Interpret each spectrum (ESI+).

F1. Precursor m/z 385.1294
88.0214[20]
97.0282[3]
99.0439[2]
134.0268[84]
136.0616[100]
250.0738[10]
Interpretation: Level 2: S-adenosylhomocysteine | C14H20N6O5S | [M+H]+ | c1(N)ncnc2c1ncn2C1OC(CSCCC(N)C(=O)O)C(O)C1O. Belongs to Nucleosides, nucleotides, and analogues > 5-deoxyribonucleosides. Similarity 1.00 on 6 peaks. Elutes at 0.9 min.
Assigned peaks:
m/z 250.0738 C9H16NO5S+ (piece *C1OC(CSCCC(N)C(=O)O)C(O)C1O)
m/z 136.0616 C5H6N5+ protonated adenine
m/z 134.0268 C4H8NO2S+ (piece *SCCC(N)C(=O)O)
m/z 99.0439 C5H7O2+
m/z 97.0282 C5H5O2+
m/z 88.0214 C3H6NS+

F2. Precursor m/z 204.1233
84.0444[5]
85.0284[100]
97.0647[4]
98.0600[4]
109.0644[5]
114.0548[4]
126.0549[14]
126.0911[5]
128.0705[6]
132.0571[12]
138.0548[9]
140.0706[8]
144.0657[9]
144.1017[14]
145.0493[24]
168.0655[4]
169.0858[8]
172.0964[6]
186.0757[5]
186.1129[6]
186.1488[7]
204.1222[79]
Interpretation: Composition C9H18NO4+; not identified further. Confidence 1.00. Elutes at 0.9 min.
Assigned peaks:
m/z 204.1222 C9H18NO4+ (precursor)
m/z 186.1129 C9H16NO3+
m/z 172.0964 C8H14NO3+
m/z 169.0858 C9H13O3+
m/z 145.0493 C6H9O4+
m/z 144.1017 C7H14NO2+
m/z 144.0657 C6H10NO3+
m/z 140.0706 C7H10NO2+
m/z 138.0548 C7H8NO2+
m/z 132.0571 C9H8O+•
m/z 128.0705 C6H10NO2+
m/z 126.0911 C7H12NO+
m/z 126.0549 C6H8NO2+
m/z 114.0548 C5H8NO2+
m/z 109.0644 C7H9O+
m/z 98.0600 C5H8NO+
m/z 97.0647 C6H9O+
m/z 85.0284 C4H5O2+
m/z 84.0444 C4H6NO+

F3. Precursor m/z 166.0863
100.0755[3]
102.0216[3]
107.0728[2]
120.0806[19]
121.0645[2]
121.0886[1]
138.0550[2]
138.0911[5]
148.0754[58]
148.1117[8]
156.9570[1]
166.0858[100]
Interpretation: Likely formula C9H11NO2 ([M+H]+, ion C9H12NO2+). Confidence 0.94. Elutes at 0.9 min.
Assigned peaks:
m/z 166.0858 C9H12NO2+ (precursor)
m/z 148.0754 C9H10NO+
m/z 138.0911 C8H12NO+
m/z 121.0645 C8H9O+
m/z 120.0806 C8H10N+
m/z 100.0755 C5H10NO+

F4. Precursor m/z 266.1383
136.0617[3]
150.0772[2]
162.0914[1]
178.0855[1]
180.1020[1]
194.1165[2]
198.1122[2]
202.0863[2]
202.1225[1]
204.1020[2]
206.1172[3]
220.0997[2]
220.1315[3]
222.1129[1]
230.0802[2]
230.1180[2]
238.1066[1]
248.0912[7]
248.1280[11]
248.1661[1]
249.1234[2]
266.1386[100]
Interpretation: Composition C14H20NO4+; not identified further. Confidence 0.99. Elutes at 1.0 min.
Assigned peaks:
m/z 266.1386 C14H20NO4+ (precursor)
m/z 248.1280 C14H18NO3+
m/z 238.1066 C12H16NO4+
m/z 230.1180 C14H16NO2+
m/z 222.1129 C12H16NO3+
m/z 206.1172 C12H16NO2+
m/z 204.1020 C12H14NO2+
m/z 202.1225 C13H16NO+
m/z 202.0863 C12H12NO2+
m/z 198.1122 C10H16NO3+
m/z 194.1165 C11H16NO2+
m/z 180.1020 C10H14NO2+
m/z 178.0855 C10H12NO2+
m/z 162.0914 C10H12NO+

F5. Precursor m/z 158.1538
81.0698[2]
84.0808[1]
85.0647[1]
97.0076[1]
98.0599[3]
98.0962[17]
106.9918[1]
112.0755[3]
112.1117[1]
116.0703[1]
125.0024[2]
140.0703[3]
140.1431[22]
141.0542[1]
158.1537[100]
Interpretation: Likely formula C9H19NO ([M+H]+, ion C9H20NO+). Confidence 0.97. Elutes at 1.1 min.
Assigned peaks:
m/z 158.1537 C9H20NO+ (precursor)
m/z 140.1431 C9H18N+
m/z 98.0962 C6H12N+
m/z 84.0808 C5H10N+
m/z 81.0698 C6H9+

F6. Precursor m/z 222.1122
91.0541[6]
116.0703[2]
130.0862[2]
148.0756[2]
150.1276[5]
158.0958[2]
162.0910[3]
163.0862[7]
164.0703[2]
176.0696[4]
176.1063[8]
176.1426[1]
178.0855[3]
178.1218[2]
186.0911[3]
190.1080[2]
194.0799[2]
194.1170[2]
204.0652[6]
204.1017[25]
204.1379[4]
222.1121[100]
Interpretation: Composition C12H16NO3+; not identified further. Confidence 0.98. Elutes at 1.3 min.
Assigned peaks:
m/z 222.1121 C12H16NO3+ (precursor)
m/z 204.1017 C12H14NO2+
m/z 194.1170 C11H16NO2+
m/z 194.0799 C10H12NO3+
m/z 186.0911 C12H12NO+
m/z 178.1218 C11H16NO+
m/z 178.0855 C10H12NO2+
m/z 176.1063 C11H14NO+
m/z 176.0696 C10H10NO2+
m/z 164.0703 C9H10NO2+
m/z 162.0910 C10H12NO+
m/z 158.0958 C11H12N+
m/z 150.1276 C10H16N+
m/z 148.0756 C9H10NO+
m/z 130.0862 C6H12NO2+
m/z 116.0703 C5H10NO2+
m/z 91.0541 C7H7+

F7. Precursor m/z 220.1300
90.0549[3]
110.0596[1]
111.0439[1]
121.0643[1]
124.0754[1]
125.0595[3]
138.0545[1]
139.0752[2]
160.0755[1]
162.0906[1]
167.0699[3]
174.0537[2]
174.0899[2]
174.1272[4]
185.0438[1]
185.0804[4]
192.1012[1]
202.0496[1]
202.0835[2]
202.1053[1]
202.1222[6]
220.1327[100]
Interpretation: Composition C13H18NO2+; not identified further. Confidence 0.90. Elutes at 1.3 min.
Assigned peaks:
m/z 220.1327 C13H18NO2+ (precursor)
m/z 202.1222 C13H16NO+
m/z 192.1012 C11H14NO2+
m/z 174.1272 C12H16N+
m/z 162.0906 C10H12NO+
m/z 160.0755 C10H10NO+
m/z 139.0752 C8H11O2+
m/z 138.0545 C7H8NO2+
m/z 125.0595 C7H9O2+
m/z 124.0754 C7H10NO+
m/z 121.0643 C8H9O+
m/z 111.0439 C6H7O2+
m/z 110.0596 C6H8NO+
m/z 90.0549 C3H8NO2+

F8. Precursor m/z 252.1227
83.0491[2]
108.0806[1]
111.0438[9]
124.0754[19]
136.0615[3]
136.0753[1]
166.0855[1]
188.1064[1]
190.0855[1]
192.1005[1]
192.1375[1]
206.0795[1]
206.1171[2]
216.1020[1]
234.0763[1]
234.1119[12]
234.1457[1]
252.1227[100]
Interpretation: Composition C13H18NO4+; not identified further. Confidence 1.00. Elutes at 1.3 min.
Assigned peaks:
m/z 252.1227 C13H18NO4+ (precursor)
m/z 234.1119 C13H16NO3+
m/z 216.1020 C13H14NO2+
m/z 206.1171 C12H16NO2+
m/z 188.1064 C12H14NO+
m/z 124.0754 C7H10NO+
m/z 111.0438 C6H7O2+
m/z 83.0491 C5H7O+

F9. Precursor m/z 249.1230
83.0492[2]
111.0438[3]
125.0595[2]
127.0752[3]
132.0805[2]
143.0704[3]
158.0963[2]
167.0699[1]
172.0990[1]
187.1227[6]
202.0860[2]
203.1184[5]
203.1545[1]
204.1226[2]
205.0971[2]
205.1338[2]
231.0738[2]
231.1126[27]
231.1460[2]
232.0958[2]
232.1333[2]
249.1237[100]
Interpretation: Composition C13H17N2O3+; not identified further. Confidence 0.99. Elutes at 1.3 min.
Assigned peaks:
m/z 249.1237 C13H17N2O3+ (precursor)
m/z 232.0958 C13H14NO3+
m/z 231.1126 C13H15N2O2+
m/z 205.1338 C12H17N2O+
m/z 205.0971 C11H13N2O2+
m/z 203.1184 C12H15N2O+
m/z 202.0860 C12H12NO2+
m/z 187.1227 C12H15N2+
m/z 167.0699 C9H11O3+
m/z 158.0963 C11H12N+
m/z 143.0704 C7H11O3+
m/z 132.0805 C9H10N+
m/z 127.0752 C7H11O2+
m/z 125.0595 C7H9O2+
m/z 111.0438 C6H7O2+
m/z 83.0492 C5H7O+

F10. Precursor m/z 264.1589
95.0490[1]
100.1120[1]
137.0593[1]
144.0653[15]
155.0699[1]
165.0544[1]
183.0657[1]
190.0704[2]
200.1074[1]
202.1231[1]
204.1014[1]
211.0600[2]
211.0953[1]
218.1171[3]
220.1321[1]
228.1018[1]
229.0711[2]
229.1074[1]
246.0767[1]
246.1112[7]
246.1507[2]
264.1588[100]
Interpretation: Composition C15H22NO3+; not identified further. Confidence 0.94. Elutes at 1.3 min.
Assigned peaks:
m/z 264.1588 C15H22NO3+ (precursor)
m/z 220.1321 C13H18NO2+
m/z 218.1171 C13H16NO2+
m/z 204.1014 C12H14NO2+
m/z 202.1231 C13H16NO+
m/z 200.1074 C13H14NO+
m/z 165.0544 C9H9O3+
m/z 155.0699 C8H11O3+
m/z 144.0653 C6H10NO3+
m/z 137.0593 C8H9O2+
m/z 100.1120 C6H14N+
m/z 95.0490 C6H7O+

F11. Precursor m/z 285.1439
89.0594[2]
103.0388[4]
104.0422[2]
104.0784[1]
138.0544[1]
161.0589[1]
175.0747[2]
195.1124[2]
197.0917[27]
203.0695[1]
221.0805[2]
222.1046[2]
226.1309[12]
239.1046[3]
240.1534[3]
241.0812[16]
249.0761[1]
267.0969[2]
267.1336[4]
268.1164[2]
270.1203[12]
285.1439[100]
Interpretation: Likely formula C13H20N2O5 ([M+H]+, ion C13H21N2O5+). Likely class: Carboxylic acids and derivatives. Confidence 0.96. Elutes at 1.5 min.
Assigned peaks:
m/z 285.1439 C13H21N2O5+ (precursor)
m/z 270.1203 C12H18N2O5+•
m/z 267.1336 C13H19N2O4+
m/z 241.0812 C10H13N2O5+
m/z 226.1309 C11H18N2O3+•
m/z 221.0805 C12H13O4+
m/z 203.0695 C12H11O3+
m/z 197.0917 C9H13N2O3+
m/z 195.1124 C10H15N2O2+
m/z 175.0747 C11H11O2+
m/z 161.0589 C10H9O2+
m/z 138.0544 C7H8NO2+
m/z 103.0388 C4H7O3+
m/z 89.0594 C4H9O2+
Possible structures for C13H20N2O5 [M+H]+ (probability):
Palythene, CC=CNC1=C(OC)C(=NCC(=O)O)CC(O)(CO)C1 31%
not listed 69%

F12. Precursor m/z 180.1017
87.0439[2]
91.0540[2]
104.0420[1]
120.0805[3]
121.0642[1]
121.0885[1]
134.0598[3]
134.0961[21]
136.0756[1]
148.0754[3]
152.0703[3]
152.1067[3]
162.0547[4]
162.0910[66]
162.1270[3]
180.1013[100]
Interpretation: Likely formula C10H13NO2 ([M+H]+, ion C10H14NO2+). Confidence 0.93. Elutes at 1.5 min.
Assigned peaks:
m/z 180.1013 C10H14NO2+ (precursor)
m/z 162.0910 C10H12NO+
m/z 152.1067 C9H14NO+
m/z 152.0703 C8H10NO2+
m/z 148.0754 C9H10NO+
m/z 134.0961 C9H12N+
m/z 134.0598 C8H8NO+
m/z 120.0805 C8H10N+
Possible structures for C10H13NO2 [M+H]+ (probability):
fusaric acid, CCCCc1ccc(C(=O)O)nc1 10%
3-(5-ethyl-2-pyridinyl)propanoic acid, CCc1ccc(CCC(=O)O)nc1 4%
not listed 86%

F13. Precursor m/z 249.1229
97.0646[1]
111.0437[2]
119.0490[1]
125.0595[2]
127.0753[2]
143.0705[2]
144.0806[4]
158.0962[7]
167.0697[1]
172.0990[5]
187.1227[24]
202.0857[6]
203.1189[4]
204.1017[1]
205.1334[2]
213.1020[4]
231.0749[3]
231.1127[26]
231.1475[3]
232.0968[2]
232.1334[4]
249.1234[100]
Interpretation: Likely formula C13H16N2O3 ([M+H]+, ion C13H17N2O3+). Confidence 0.89. Elutes at 1.7 min.
Assigned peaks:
m/z 249.1234 C13H17N2O3+ (precursor)
m/z 232.0968 C13H14NO3+
m/z 231.1127 C13H15N2O2+
m/z 213.1020 C13H13N2O+
m/z 205.1334 C12H17N2O+
m/z 204.1017 C12H14NO2+
m/z 202.0857 C12H12NO2+
m/z 187.1227 C12H15N2+
m/z 172.0990 C11H12N2+•
m/z 167.0697 C9H11O3+
m/z 158.0962 C11H12N+
m/z 144.0806 C10H10N+
m/z 143.0705 C7H11O3+
m/z 127.0753 C7H11O2+
m/z 125.0595 C7H9O2+
m/z 119.0490 C8H7O+
m/z 111.0437 C6H7O2+
m/z 97.0646 C6H9O+

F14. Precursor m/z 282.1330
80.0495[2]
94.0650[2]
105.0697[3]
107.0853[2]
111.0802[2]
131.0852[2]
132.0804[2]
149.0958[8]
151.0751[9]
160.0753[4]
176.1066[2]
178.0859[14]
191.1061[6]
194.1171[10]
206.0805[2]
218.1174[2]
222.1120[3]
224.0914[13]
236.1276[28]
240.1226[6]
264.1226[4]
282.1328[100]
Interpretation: Likely formula C14H19NO5 ([M+H]+, ion C14H20NO5+). Likely class: Carboxylic acids and derivatives. Confidence 0.96. Elutes at 1.9 min.
Assigned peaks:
m/z 282.1328 C14H20NO5+ (precursor)
m/z 264.1226 C14H18NO4+
m/z 240.1226 C12H18NO4+
m/z 236.1276 C13H18NO3+
m/z 224.0914 C11H14NO4+
m/z 222.1120 C12H16NO3+
m/z 218.1174 C13H16NO2+
m/z 206.0805 C11H12NO3+
m/z 194.1171 C11H16NO2+
m/z 191.1061 C12H15O2+
m/z 178.0859 C10H12NO2+
m/z 176.1066 C11H14NO+
m/z 160.0753 C10H10NO+
m/z 151.0751 C9H11O2+
m/z 149.0958 C10H13O+
m/z 132.0804 C9H10N+
m/z 131.0852 C10H11+
m/z 111.0802 C7H11O+
m/z 107.0853 C8H11+
m/z 105.0697 C8H9+
m/z 94.0650 C6H8N+
m/z 80.0495 C5H6N+
Possible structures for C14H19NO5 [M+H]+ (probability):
CC(=O)C=CC=C(C)C1CNC(C(=O)O)C1CC(=O)O (in silico) 22%
not listed 78%

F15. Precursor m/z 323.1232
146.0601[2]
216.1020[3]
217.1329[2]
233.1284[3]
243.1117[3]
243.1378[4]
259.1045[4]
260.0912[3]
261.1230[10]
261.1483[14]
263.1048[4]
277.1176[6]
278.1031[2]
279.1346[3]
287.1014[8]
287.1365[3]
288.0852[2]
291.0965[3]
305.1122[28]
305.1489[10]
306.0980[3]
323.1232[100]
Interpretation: Composition C15H19N2O6+; not identified further. Confidence 0.99. Elutes at 1.9 min.
Assigned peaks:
m/z 323.1232 C15H19N2O6+ (precursor)
m/z 305.1122 C15H17N2O5+
m/z 291.0965 C14H15N2O5+
m/z 288.0852 C15H14NO5+
m/z 287.1014 C15H15N2O4+
m/z 277.1176 C14H17N2O4+
m/z 261.1230 C14H17N2O3+
m/z 260.0912 C14H14NO4+
m/z 259.1045 C11H17NO6+•
m/z 243.1117 C14H15N2O2+
m/z 233.1284 C13H17N2O2+
m/z 217.1329 C13H17N2O+
m/z 216.1020 C13H14NO2+
m/z 146.0601 C9H8NO+

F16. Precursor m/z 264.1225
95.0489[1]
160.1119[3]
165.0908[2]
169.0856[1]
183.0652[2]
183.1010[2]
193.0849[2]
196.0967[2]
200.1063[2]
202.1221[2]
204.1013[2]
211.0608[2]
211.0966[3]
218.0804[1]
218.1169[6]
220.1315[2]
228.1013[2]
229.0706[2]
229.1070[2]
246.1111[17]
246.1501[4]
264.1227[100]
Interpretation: Composition C14H18NO4+; not identified further. Confidence 1.00. Elutes at 2.0 min.
Assigned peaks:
m/z 264.1227 C14H18NO4+ (precursor)
m/z 246.1111 C14H16NO3+
m/z 228.1013 C14H14NO2+
m/z 218.1169 C13H16NO2+
m/z 218.0804 C12H12NO3+
m/z 211.0966 C11H15O4+
m/z 204.1013 C12H14NO2+
m/z 202.1221 C13H16NO+
m/z 200.1063 C13H14NO+
m/z 196.0967 C10H14NO3+
m/z 193.0849 C11H13O3+
m/z 183.1010 C10H15O3+
m/z 183.0652 C9H11O4+
m/z 169.0856 C9H13O3+
m/z 165.0908 C10H13O2+
m/z 160.1119 C11H14N+
m/z 95.0489 C6H7O+

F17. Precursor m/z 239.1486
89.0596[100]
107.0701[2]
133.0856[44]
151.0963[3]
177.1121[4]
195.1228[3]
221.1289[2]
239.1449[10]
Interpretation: Composition C10H23O6+; not identified further. Likely class: Organooxygen compounds. Confidence 1.00. Elutes at 2.2 min.
Assigned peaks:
m/z 177.1121 C8H17O4+
m/z 89.0596 C4H9O2+

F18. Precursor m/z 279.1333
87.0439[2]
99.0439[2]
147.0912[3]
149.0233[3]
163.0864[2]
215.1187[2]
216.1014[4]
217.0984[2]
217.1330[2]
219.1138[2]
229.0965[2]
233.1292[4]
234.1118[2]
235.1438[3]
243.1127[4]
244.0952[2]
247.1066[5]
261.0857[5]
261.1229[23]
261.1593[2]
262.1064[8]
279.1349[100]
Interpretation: Composition C14H19N2O4+; not identified further. Confidence 0.95. Elutes at 2.3 min.
Assigned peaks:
m/z 279.1349 C14H19N2O4+ (precursor)
m/z 262.1064 C14H16NO4+
m/z 261.1229 C14H17N2O3+
m/z 247.1066 C13H15N2O3+
m/z 243.1127 C14H15N2O2+
m/z 235.1438 C13H19N2O2+
m/z 234.1118 C13H16NO3+
m/z 229.0965 C13H13N2O2+
m/z 217.1330 C13H17N2O+
m/z 216.1014 C13H14NO2+
m/z 163.0864 C9H11N2O+
m/z 149.0233 C8H5O3+
m/z 147.0912 C9H11N2+
m/z 99.0439 C5H7O2+
m/z 87.0439 C4H7O2+

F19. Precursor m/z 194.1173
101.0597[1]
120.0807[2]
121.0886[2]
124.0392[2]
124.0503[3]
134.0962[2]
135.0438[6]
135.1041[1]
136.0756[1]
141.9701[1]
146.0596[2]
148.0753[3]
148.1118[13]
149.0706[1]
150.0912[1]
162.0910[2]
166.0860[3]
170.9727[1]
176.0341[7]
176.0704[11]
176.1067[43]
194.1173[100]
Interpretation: Composition C11H16NO2+; not identified further. Confidence 0.99. Elutes at 2.3 min.
Assigned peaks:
m/z 194.1173 C11H16NO2+ (precursor)
m/z 176.1067 C11H14NO+
m/z 166.0860 C9H12NO2+
m/z 162.0910 C10H12NO+
m/z 148.1118 C10H14N+
m/z 148.0753 C9H10NO+
m/z 146.0596 C9H8NO+
m/z 135.0438 C8H7O2+
m/z 134.0962 C9H12N+

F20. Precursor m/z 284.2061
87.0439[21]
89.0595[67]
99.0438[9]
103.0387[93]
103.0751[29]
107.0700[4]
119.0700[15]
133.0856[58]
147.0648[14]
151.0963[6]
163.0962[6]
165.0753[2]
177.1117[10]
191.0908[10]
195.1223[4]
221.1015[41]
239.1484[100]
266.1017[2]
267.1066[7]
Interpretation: Likely formula C12H26O6 ([M+NH4]+, ion C12H30NO6+). Confidence 0.90. Elutes at 2.4 min.
Assigned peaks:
m/z 239.1484 C10H23O6+
m/z 195.1223 C8H19O5+
m/z 151.0963 C6H15O4+
m/z 147.0648 C6H11O4+
m/z 119.0700 C5H11O3+
m/z 107.0700 C4H11O3+
m/z 103.0751 C5H11O2+
m/z 103.0387 C4H7O3+
m/z 99.0438 C5H7O2+
m/z 89.0595 C4H9O2+
m/z 87.0439 C4H7O2+

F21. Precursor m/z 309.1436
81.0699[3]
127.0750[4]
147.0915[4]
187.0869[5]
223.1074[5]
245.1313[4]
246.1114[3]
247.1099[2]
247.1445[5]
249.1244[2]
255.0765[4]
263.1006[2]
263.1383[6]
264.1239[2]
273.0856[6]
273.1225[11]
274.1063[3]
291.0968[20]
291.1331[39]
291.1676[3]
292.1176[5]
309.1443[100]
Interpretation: Composition C15H21N2O5+; not identified further. Confidence 0.99. Elutes at 2.4 min.
Assigned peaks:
m/z 309.1443 C15H21N2O5+ (precursor)
m/z 292.1176 C15H18NO5+
m/z 291.1331 C15H19N2O4+
m/z 274.1063 C15H16NO4+
m/z 273.1225 C15H17N2O3+
m/z 263.1383 C14H19N2O3+
m/z 247.1445 C14H19N2O2+
m/z 246.1114 C14H16NO3+
m/z 223.1074 C11H15N2O3+
m/z 187.0869 C11H11N2O+
m/z 147.0915 C9H11N2+
m/z 127.0750 C7H11O2+
m/z 81.0699 C6H9+

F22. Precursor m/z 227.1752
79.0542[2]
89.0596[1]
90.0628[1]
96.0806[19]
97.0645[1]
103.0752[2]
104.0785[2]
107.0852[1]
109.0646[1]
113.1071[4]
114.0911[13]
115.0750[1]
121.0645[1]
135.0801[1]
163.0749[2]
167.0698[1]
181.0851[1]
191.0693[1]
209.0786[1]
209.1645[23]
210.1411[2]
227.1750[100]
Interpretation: Composition C12H23N2O2+; not identified further. Confidence 1.00. Elutes at 2.4 min.
Assigned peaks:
m/z 227.1750 C12H23N2O2+ (precursor)
m/z 209.1645 C12H21N2O+
m/z 135.0801 C9H11O+
m/z 115.0750 C6H11O2+
m/z 114.0911 C6H12NO+
m/z 113.1071 C6H13N2+
m/z 103.0752 C5H11O2+
m/z 97.0645 C6H9O+
m/z 96.0806 C6H10N+
m/z 79.0542 C6H7+

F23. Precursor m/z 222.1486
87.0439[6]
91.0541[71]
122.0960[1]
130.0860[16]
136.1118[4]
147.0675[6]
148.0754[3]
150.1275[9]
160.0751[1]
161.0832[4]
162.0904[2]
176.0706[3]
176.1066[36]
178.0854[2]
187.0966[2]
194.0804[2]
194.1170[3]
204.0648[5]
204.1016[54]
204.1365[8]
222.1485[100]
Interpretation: Composition C13H20NO2+; not identified further. Confidence 1.00. Elutes at 2.5 min.
Assigned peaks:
m/z 222.1485 C13H20NO2+ (precursor)
m/z 176.1066 C11H14NO+
m/z 150.1275 C10H16N+
m/z 148.0754 C9H10NO+
m/z 136.1118 C9H14N+
m/z 130.0860 C6H12NO2+
m/z 91.0541 C7H7+
m/z 87.0439 C4H7O2+

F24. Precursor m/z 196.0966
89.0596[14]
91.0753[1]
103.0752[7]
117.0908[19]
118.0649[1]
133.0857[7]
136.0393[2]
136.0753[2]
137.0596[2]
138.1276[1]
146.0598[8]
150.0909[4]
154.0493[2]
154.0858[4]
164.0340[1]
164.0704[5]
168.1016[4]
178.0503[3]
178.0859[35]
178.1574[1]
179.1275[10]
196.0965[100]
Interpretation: Likely formula C10H13NO3 ([M+H]+, ion C10H14NO3+). Confidence 0.78. Elutes at 2.7 min.
Assigned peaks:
m/z 196.0965 C10H14NO3+ (precursor)
m/z 178.0859 C10H12NO2+
m/z 168.1016 C9H14NO2+
m/z 164.0704 C9H10NO2+
m/z 154.0858 C8H12NO2+
m/z 154.0493 C7H8NO3+
m/z 150.0909 C9H12NO+
m/z 146.0598 C9H8NO+
m/z 137.0596 C8H9O2+
m/z 136.0753 C8H10NO+
m/z 136.0393 C7H6NO2+
m/z 103.0752 C5H11O2+
m/z 89.0596 C4H9O2+

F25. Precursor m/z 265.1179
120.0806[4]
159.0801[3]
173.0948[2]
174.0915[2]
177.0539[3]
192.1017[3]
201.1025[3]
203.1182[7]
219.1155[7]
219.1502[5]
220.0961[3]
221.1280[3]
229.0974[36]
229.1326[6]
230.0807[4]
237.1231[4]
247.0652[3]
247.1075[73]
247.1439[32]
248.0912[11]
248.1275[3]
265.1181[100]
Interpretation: Composition C13H17N2O4+; not identified further. Confidence 0.99. Elutes at 2.7 min.
Assigned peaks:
m/z 265.1181 C13H17N2O4+ (precursor)
m/z 248.0912 C13H14NO4+
m/z 247.1075 C13H15N2O3+
m/z 237.1231 C12H17N2O3+
m/z 230.0807 C13H12NO3+
m/z 229.0974 C13H13N2O2+
m/z 221.1280 C12H17N2O2+
m/z 203.1182 C12H15N2O+
m/z 120.0806 C8H10N+
